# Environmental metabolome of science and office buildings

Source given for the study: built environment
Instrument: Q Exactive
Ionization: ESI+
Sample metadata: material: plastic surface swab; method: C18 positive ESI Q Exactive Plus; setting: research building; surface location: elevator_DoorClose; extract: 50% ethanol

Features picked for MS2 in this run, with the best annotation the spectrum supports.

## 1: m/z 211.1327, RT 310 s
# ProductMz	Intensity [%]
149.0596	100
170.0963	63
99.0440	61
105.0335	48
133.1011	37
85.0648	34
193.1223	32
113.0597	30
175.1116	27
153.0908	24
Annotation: Ion C12H19O3+, likely [M+H]+ of C12H18O3; structure open.
Peak formulas, by exact mass: 85.0648 C5H9O+; 99.0440 C5H7O2+; 105.0335 C7H5O+; 113.0597 C6H9O2+ (C6H10O lost); 133.1011 C10H13+ (C2H6O3 lost); 149.0596 C9H9O2+ (C3H10O lost); 153.0908 C9H13O2+ (C3H6O lost); 175.1116 C12H15O+ (2 H2O lost); 193.1223 C12H17O2+ (H2O lost)

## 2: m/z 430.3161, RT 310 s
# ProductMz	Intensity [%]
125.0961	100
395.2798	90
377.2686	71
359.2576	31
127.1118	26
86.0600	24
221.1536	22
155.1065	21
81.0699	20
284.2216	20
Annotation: The ion is C23H44NO6+.
Peak formulas, by exact mass: 81.0699 C6H9+; 125.0961 C8H13O+; 127.1118 C8H15O+; 155.1065 C9H15O2+; 221.1536 C14H21O2+; 284.2216 C16H30NO3+; 359.2576 C23H35O3+ (H9NO3 lost); 377.2686 C23H37O4+ (2 H2O + NH3 lost); 395.2798 C23H39O5+ (H2O + NH3 lost)

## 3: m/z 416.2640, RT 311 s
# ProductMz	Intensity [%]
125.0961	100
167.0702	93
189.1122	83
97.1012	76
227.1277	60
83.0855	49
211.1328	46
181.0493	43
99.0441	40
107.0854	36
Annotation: Tentative composition C21H38NO7+.
Peak formulas, by exact mass: 83.0855 C6H11+; 97.1012 C7H13+; 99.0441 C5H7O2+; 107.0854 C8H11+; 125.0961 C8H13O+; 167.0702 C9H11O3+; 181.0493 C9H9O4+; 189.1122 C9H17O4+; 211.1328 C12H19O3+; 227.1277 C12H19O4+

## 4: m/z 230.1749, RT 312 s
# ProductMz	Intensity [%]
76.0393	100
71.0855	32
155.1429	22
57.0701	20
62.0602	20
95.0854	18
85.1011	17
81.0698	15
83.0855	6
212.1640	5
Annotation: Neutral formula C12H23NO3 ([M+H]+); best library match Gly-C10:0, SMILES CCCCCCCCCC(=O)NCC(=O)O.
Peak formulas, by exact mass: 57.0701 C4H9+ (*CCCC); 71.0855 C5H11+ (*CCCCC); 76.0393 C2H6NO2+; 81.0698 C6H9+; 83.0855 C6H11+; 85.1011 C6H13+ (*CCCCCC); 95.0854 C7H11+; 155.1429 C10H19O+ (*C(=O)CCCCCCCCC)

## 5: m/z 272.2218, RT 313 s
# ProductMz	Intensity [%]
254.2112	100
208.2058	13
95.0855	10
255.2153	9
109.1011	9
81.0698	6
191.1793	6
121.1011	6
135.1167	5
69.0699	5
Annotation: Ion C15H30NO3+, likely [M+H]+ of C15H29NO3; structure open.
Peak formulas, by exact mass: 69.0699 C5H9+; 81.0698 C6H9+; 95.0855 C7H11+; 109.1011 C8H13+; 121.1011 C9H13+; 135.1167 C10H15+; 191.1793 C14H23+ (CH7NO3 lost); 208.2058 C14H26N+ (CH2O2 + H2O lost); 254.2112 C15H28NO2+ (H2O lost)
Chance of each structure for C15H29NO3 [M+H]+: 15-amino-15-oxopentadecanoic acid, NC(=O)CCCCCCCCCCCCCC(=O)O (in silico) (0.16); other (0.84)

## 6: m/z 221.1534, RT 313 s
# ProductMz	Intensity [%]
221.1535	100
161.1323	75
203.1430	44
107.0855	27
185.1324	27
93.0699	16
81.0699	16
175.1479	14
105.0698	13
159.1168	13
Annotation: The ion is C14H21O2+.
Peak formulas, by exact mass: 81.0699 C6H9+; 93.0699 C7H9+; 105.0698 C8H9+; 107.0855 C8H11+; 159.1168 C12H15+ (C2H6O2 lost); 161.1323 C12H17+ (C2H4O2 lost); 175.1479 C13H19+ (CH2O2 lost); 185.1324 C14H17+ (2 H2O lost); 203.1430 C14H19O+ (H2O lost); 221.1535 C14H21O2+ (precursor)

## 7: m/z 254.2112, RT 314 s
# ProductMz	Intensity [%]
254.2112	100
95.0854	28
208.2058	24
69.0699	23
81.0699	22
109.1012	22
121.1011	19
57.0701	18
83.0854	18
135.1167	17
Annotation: The ion is C15H28NO2+. Co-elutes with 5, which gives this ion as a fragment: possibly formed in the source.
Peak formulas, by exact mass: 57.0701 C4H9+; 69.0699 C5H9+; 81.0699 C6H9+; 83.0854 C6H11+; 95.0854 C7H11+; 109.1012 C8H13+; 121.1011 C9H13+; 135.1167 C10H15+; 208.2058 C14H26N+ (CH2O2 lost); 254.2112 C15H28NO2+ (precursor)

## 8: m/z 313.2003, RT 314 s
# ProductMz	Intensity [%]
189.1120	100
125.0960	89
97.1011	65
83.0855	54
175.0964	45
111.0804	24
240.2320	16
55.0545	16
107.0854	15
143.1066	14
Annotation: Tentative composition C17H29O5+.
Peak formulas, by exact mass: 55.0545 C4H7+; 83.0855 C6H11+; 97.1011 C7H13+; 107.0854 C8H11+; 111.0804 C7H11O+; 125.0960 C8H13O+; 143.1066 C8H15O2+; 175.0964 C8H15O4+; 189.1120 C9H17O4+

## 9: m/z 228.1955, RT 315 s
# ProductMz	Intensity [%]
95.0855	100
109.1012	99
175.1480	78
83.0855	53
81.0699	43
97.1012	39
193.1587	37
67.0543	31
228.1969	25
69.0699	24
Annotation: The ion is C13H26NO2+.
Peak formulas, by exact mass: 67.0543 C5H7+; 69.0699 C5H9+; 81.0699 C6H9+; 83.0855 C6H11+; 95.0855 C7H11+; 97.1012 C7H13+; 109.1012 C8H13+; 175.1480 C13H19+ (2 H2O + NH3 lost); 193.1587 C13H21O+ (H2O + NH3 lost); 228.1969 C13H26NO2+ (precursor)

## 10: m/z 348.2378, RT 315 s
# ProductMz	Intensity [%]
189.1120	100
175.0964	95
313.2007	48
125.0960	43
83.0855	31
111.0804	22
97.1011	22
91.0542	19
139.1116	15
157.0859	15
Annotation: Ion C17H34NO6+, likely [M+NH4]+ of C17H30O6; structure open.
Peak formulas, by exact mass: 83.0855 C6H11+; 91.0542 C7H7+; 97.1011 C7H13+; 111.0804 C7H11O+; 125.0960 C8H13O+; 139.1116 C9H15O+; 157.0859 C8H13O3+; 175.0964 C8H15O4+; 189.1120 C9H17O4+; 313.2007 C17H29O5+ (H2O + NH3 lost)

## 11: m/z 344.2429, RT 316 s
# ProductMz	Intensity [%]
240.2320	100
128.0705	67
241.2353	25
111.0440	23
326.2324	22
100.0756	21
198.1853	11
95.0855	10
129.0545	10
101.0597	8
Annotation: Tentative composition C18H34NO5+.
Peak formulas, by exact mass: 95.0855 C7H11+; 100.0756 C5H10NO+; 101.0597 C5H9O2+; 111.0440 C6H7O2+; 128.0705 C6H10NO2+; 129.0545 C6H9O3+; 198.1853 C12H24NO+; 240.2320 C15H30NO+; 326.2324 C18H32NO4+ (H2O lost)

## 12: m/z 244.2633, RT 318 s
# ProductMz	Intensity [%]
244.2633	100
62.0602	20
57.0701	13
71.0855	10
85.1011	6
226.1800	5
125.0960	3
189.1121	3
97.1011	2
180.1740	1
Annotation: Ion C15H34NO+, likely [M+H]+ of C15H33NO; structure open.
Peak formulas, by exact mass: 57.0701 C4H9+; 62.0602 C2H8NO+; 71.0855 C5H11+; 85.1011 C6H13+; 97.1011 C7H13+; 244.2633 C15H34NO+ (precursor)
Chance of each structure for C15H33NO [M+H]+: 2-(tridecan-2-ylamino)ethanol, CCCCCCCCCCCC(C)NCCO (0.23); other (0.77)

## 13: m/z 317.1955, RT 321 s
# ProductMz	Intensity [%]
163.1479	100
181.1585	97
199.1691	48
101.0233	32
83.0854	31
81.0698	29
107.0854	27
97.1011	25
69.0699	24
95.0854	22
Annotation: Ion C16H29O6+, likely [M+H]+ of C16H28O6; structure open. Likely class: Fatty Acyls.
Peak formulas, by exact mass: 69.0699 C5H9+; 81.0698 C6H9+; 83.0854 C6H11+; 95.0854 C7H11+; 97.1011 C7H13+; 101.0233 C4H5O3+; 107.0854 C8H11+; 163.1479 C12H19+; 181.1585 C12H21O+; 199.1691 C12H23O2+
Chance of each structure for C16H28O6 [M+H]+: 12-(3-carboxypropanoyloxy)dodecanoic acid, O=C(O)CCCCCCCCCCCOC(=O)CCC(=O)O (0.20); other (0.80)

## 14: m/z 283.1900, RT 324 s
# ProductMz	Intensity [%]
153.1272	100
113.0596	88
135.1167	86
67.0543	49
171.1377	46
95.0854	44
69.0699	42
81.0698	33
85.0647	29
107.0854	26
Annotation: The ion is C16H27O4+.
Peak formulas, by exact mass: 67.0543 C5H7+; 69.0699 C5H9+; 81.0698 C6H9+; 85.0647 C5H9O+; 95.0854 C7H11+; 107.0854 C8H11+; 113.0596 C6H9O2+; 135.1167 C10H15+; 153.1272 C10H17O+; 171.1377 C10H19O2+

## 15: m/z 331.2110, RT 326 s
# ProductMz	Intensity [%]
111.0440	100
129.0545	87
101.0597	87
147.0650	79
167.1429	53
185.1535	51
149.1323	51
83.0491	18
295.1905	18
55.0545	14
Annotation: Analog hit: 3-hydroxyundecanoyl glutamic acid | CCCCCCCCC(O)CC(=O)NC(CCC(=O)O)C(=O)O | [M+H]+ | delta -0.9952 | +CH -N. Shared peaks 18, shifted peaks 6. So [M+H]+ of C17H30O6. The scaffold is a hypothesis.
Peak formulas, by exact mass: 55.0545 C4H7+; 83.0491 C5H7O+; 101.0597 C5H9O2+; 129.0545 C6H9O3+; 147.0650 C6H11O4+; 149.1323 C11H17+; 167.1429 C11H19O+; 295.1905 C17H27O4+ (2 H2O lost)

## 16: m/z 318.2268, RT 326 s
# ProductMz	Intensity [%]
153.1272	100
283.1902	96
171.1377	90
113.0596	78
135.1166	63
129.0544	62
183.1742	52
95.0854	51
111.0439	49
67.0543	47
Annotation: Ion C16H32NO5+, likely [M+NH4]+ of C16H28O5; structure open.
Peak formulas, by exact mass: 67.0543 C5H7+; 95.0854 C7H11+; 111.0439 C6H7O2+; 113.0596 C6H9O2+; 129.0544 C6H9O3+; 135.1166 C10H15+; 153.1272 C10H17O+; 171.1377 C10H19O2+; 183.1742 C12H23O+; 283.1902 C16H27O4+ (H2O + NH3 lost)

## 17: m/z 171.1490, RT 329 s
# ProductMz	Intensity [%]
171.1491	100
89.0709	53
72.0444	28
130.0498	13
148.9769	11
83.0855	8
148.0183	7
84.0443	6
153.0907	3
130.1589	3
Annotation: Ion C9H19N2O+, likely [M+H]+ of C9H18N2O; structure open.
Peak formulas, by exact mass: 72.0444 C3H6NO+ (C6H13N lost); 83.0855 C6H11+ (C3H8N2O lost); 84.0443 C4H6NO+ (C5H13N lost); 89.0709 C3H9N2O+ (C6H10 lost); 171.1491 C9H19N2O+ (precursor)
Chance of each structure for C9H18N2O [M+H]+: 3-Cyclohexyl-1,1-dimethylurea, CN(C)C(=O)NC1CCCCC1 (0.14); other (0.86)

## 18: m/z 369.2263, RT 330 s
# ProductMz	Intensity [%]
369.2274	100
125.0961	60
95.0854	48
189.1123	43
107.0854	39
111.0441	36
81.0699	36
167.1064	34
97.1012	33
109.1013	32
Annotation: Tentative composition C20H33O6+. This ion alone may not settle the call.
Peak formulas, by exact mass: 81.0699 C6H9+; 95.0854 C7H11+; 97.1012 C7H13+; 107.0854 C8H11+; 109.1013 C8H13+; 111.0441 C6H7O2+; 125.0961 C8H13O+; 167.1064 C10H15O2+; 189.1123 C9H17O4+; 369.2274 C20H33O6+ (precursor)

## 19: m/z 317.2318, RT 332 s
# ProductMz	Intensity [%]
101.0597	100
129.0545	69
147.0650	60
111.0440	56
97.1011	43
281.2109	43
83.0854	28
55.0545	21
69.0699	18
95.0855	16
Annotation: Ion C17H33O5+, likely [M+H]+ of C17H32O5; structure open.
Peak formulas, by exact mass: 55.0545 C4H7+; 69.0699 C5H9+; 83.0854 C6H11+; 95.0855 C7H11+; 97.1011 C7H13+; 101.0597 C5H9O2+; 111.0440 C6H7O2+; 129.0545 C6H9O3+; 147.0650 C6H11O4+; 281.2109 C17H29O3+ (2 H2O lost)

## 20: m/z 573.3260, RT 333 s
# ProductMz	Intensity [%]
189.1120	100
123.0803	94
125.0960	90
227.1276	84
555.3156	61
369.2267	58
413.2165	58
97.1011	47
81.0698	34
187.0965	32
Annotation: Tentative composition C29H49O11+. This ion alone may not settle the call.
Peak formulas, by exact mass: 81.0698 C6H9+; 97.1011 C7H13+; 123.0803 C8H11O+; 125.0960 C8H13O+; 187.0965 C9H15O4+; 189.1120 C9H17O4+; 227.1276 C12H19O4+; 369.2267 C20H33O6+; 413.2165 C21H33O8+; 555.3156 C29H47O10+ (H2O lost)

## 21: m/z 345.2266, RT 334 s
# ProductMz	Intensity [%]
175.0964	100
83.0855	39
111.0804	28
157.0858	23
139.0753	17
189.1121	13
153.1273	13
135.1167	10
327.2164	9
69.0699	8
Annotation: Ion C18H33O6+, likely [M+H]+ of C18H32O6; structure open.
Peak formulas, by exact mass: 69.0699 C5H9+; 83.0855 C6H11+; 111.0804 C7H11O+; 135.1167 C10H15+; 139.0753 C8H11O2+; 153.1273 C10H17O+; 157.0858 C8H13O3+; 175.0964 C8H15O4+; 189.1121 C9H17O4+; 327.2164 C18H31O5+ (H2O lost)
Chance of each structure for C18H32O6 [M+H]+: O=C(O)CCCCCCCCCOC(=O)CCCCCCC(=O)O (in silico) (0.10); other (0.90)

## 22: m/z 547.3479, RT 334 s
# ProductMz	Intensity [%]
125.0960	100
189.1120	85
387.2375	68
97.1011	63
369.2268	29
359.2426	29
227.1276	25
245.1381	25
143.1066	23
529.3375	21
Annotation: Ion C28H51O10+, likely [M+H]+ of C28H50O10; structure open.
Peak formulas, by exact mass: 97.1011 C7H13+; 125.0960 C8H13O+; 143.1066 C8H15O2+; 189.1120 C9H17O4+; 227.1276 C12H19O4+; 245.1381 C12H21O5+; 359.2426 C19H35O6+; 369.2268 C20H33O6+; 387.2375 C20H35O7+; 529.3375 C28H49O9+ (H2O lost)

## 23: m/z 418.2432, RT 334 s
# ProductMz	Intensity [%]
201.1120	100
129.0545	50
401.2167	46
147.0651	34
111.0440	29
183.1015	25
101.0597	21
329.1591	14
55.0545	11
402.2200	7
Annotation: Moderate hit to (AA-BD)2 cylic, O=C1CCCCC(=O)OCCCCOC(=O)CCCCC(=O)OCCCCO1; C20H32O8 as [M+NH4]+. The formula is firmer than the structure.
Peak formulas, by exact mass: 55.0545 C4H7+; 101.0597 C5H9O2+; 111.0440 C6H7O2+; 129.0545 C6H9O3+; 147.0651 C6H11O4+; 183.1015 C10H15O3+; 201.1120 C10H17O4+; 401.2167 C20H33O8+ (NH3 lost)

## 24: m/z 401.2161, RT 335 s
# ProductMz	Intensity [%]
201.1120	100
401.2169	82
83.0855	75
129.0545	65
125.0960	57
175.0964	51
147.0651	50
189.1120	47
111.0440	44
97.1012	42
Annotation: The ion is C20H33O8+.
Peak formulas, by exact mass: 83.0855 C6H11+; 97.1012 C7H13+; 111.0440 C6H7O2+; 125.0960 C8H13O+; 129.0545 C6H9O3+; 147.0651 C6H11O4+; 175.0964 C8H15O4+; 189.1120 C9H17O4+; 201.1120 C10H17O4+; 401.2169 C20H33O8+ (precursor)

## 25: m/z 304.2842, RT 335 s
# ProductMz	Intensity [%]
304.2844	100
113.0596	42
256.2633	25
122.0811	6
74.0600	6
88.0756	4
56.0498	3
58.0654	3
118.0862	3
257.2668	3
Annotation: The ion is C17H38NO3+. Likely class: Organonitrogen compounds.
Peak formulas, by exact mass: 56.0498 C3H6N+; 58.0654 C3H8N+; 74.0600 C3H8NO+; 88.0756 C4H10NO+; 113.0596 C6H9O2+; 118.0862 C5H12NO2+; 122.0811 C4H12NO3+; 256.2633 C16H34NO+ (CH4O2 lost); 304.2844 C17H38NO3+ (precursor)

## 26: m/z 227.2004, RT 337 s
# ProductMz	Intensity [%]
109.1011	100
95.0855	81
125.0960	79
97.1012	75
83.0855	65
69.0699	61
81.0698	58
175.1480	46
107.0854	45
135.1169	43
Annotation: The ion is C14H27O2+. Likely class: Fatty Acyls.
Peak formulas, by exact mass: 69.0699 C5H9+; 81.0698 C6H9+; 83.0855 C6H11+; 95.0855 C7H11+; 97.1012 C7H13+; 107.0854 C8H11+; 109.1011 C8H13+; 125.0960 C8H13O+; 175.1480 C13H19+ (CH8O2 lost)

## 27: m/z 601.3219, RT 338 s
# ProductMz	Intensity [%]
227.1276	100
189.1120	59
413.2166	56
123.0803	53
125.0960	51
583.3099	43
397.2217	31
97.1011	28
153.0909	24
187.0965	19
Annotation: Ion C30H49O12+, likely [M+H]+ of C30H48O12; structure open.
Peak formulas, by exact mass: 97.1011 C7H13+; 123.0803 C8H11O+; 125.0960 C8H13O+; 153.0909 C9H13O2+; 187.0965 C9H15O4+; 189.1120 C9H17O4+; 227.1276 C12H19O4+; 397.2217 C21H33O7+; 413.2166 C21H33O8+; 583.3099 C30H47O11+ (H2O lost)

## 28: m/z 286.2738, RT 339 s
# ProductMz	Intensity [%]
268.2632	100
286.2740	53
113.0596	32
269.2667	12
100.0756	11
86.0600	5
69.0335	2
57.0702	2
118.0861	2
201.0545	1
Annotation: Ion C17H36NO2+, likely [M+H]+ of C17H35NO2; structure open.
Peak formulas, by exact mass: 86.0600 C4H8NO+; 100.0756 C5H10NO+; 113.0596 C6H9O2+; 268.2632 C17H34NO+ (H2O lost); 286.2740 C17H36NO2+ (precursor)

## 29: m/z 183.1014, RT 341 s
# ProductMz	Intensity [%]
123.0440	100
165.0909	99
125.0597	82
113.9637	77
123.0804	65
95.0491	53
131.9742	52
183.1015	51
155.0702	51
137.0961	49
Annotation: The ion is C10H15O3+.
Peak formulas, by exact mass: 95.0491 C6H7O+ (C4H8O2 lost); 123.0440 C7H7O2+ (C3H8O lost); 123.0804 C8H11O+ (C2H4O2 lost); 125.0597 C7H9O2+ (C3H6O lost); 137.0961 C9H13O+ (CH2O2 lost); 155.0702 C8H11O3+ (C2H4 lost); 165.0909 C10H13O2+ (H2O lost); 183.1015 C10H15O3+ (precursor)

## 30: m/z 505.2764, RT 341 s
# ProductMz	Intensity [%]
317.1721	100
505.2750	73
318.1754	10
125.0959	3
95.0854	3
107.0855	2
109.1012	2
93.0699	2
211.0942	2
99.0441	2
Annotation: Ion C26H42NaO8+, likely [M+Na]+ of C26H42O8; structure open.
Peak formulas, by exact mass: 317.1721 C17H26NaO4+; 505.2750 C26H42NaO8+ (precursor)
